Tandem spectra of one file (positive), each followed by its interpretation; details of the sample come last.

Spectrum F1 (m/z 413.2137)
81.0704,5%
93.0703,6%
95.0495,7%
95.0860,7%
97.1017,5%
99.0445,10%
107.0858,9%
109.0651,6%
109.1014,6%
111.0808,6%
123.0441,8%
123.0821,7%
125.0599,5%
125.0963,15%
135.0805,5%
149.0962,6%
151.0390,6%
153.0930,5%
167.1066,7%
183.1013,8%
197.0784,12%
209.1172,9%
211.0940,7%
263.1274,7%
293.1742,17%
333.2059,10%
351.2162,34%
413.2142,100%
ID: Ion C19H34NaO8+, likely [M+Na]+ of C19H34O8; structure open. Another ion of the same compound would help confirm this. (p = 0.92). Retention time: 3.6 min.
Peaks:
413.2142 precursor
351.2162 C18H32NaO5+ (CH2O3 lost)
293.1742 C17H25O4+
211.0940 C9H16NaO4+
209.1172 C12H17O3+
197.0784 C8H14NaO4+
183.1013 C10H15O3+
167.1066 C10H15O2+
151.0390 C8H7O3+
149.0962 C10H13O+
125.0599 C7H9O2+
123.0441 C7H7O2+
111.0808 C7H11O+
109.1014 C8H13+
109.0651 C7H9O+
107.0858 C8H11+
99.0445 C5H7O2+
97.1017 C7H13+
95.0860 C7H11+
95.0495 C6H7O+
93.0703 C7H9+
81.0704 C6H9+

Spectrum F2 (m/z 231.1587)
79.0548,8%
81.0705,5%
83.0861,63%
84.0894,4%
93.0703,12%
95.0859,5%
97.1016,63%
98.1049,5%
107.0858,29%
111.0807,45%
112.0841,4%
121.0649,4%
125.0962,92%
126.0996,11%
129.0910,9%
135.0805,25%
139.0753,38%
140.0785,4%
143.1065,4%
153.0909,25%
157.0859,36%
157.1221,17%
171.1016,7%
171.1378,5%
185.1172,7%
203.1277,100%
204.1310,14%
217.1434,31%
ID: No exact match. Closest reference: Diethyl azelate, CCOC(=O)CCCCCCCC(=O)OCC ([M+H]+ 245.1747), shifted by -14.0157 (-CH2). Ion C12H23O4+, neutral C12H22O4. Treat the relationship as a lead only. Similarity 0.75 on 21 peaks. Retention time: 5.0 min.
Peaks:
217.1434 C11H21O4+ (CH2 lost)
203.1277 C10H19O4+ (C2H4 lost)
185.1172 C10H17O3+ (C2H6O lost)
171.1378 C10H19O2+ (C2H4O2 lost)
171.1016 C9H15O3+ (C3H8O lost)
157.1221 C9H17O2+ (C3H6O2 lost)
157.0859 C8H13O3+ (C4H10O lost)
153.0909 C9H13O2+ (C3H10O2 lost)
143.1065 C8H15O2+ (C4H8O2 lost)
129.0910 C7H13O2+
121.0649 C8H9O+
111.0807 C7H11O+
107.0858 C8H11+
97.1016 C7H13+
95.0859 C7H11+
93.0703 C7H9+
83.0861 C6H11+
79.0548 C6H7+

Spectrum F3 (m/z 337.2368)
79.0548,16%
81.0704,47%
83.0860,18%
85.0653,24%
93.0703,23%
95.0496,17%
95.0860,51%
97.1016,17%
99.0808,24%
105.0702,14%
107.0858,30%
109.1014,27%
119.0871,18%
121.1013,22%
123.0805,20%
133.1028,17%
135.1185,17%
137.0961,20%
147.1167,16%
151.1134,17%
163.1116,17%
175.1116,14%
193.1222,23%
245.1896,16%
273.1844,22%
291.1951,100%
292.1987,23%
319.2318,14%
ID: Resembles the [M+H-H2O]+ spectrum of FA 18:3;O2 (m/z 293.2111); the precursor differs by +C2H4O. That gives C20H33O4+. The scaffold is a hypothesis. Retention time: 5.4 min.
Peaks:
193.1222 C12H17O2+
175.1116 C12H15O+
163.1116 C11H15O+
147.1167 C11H15+
137.0961 C9H13O+
109.1014 C8H13+
107.0858 C8H11+
105.0702 C8H9+
99.0808 C6H11O+
97.1016 C7H13+
95.0860 C7H11+
95.0496 C6H7O+
93.0703 C7H9+
85.0653 C5H9O+
83.0860 C6H11+
81.0704 C6H9+
79.0548 C6H7+

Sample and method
Listed for the study as a whole: Homo sapiens, environmental samples
Instrument: Orbitrap (Q-Exactive)
Study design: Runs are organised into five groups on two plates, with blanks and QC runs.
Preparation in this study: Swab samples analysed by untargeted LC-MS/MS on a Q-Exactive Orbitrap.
Material: swab
Repository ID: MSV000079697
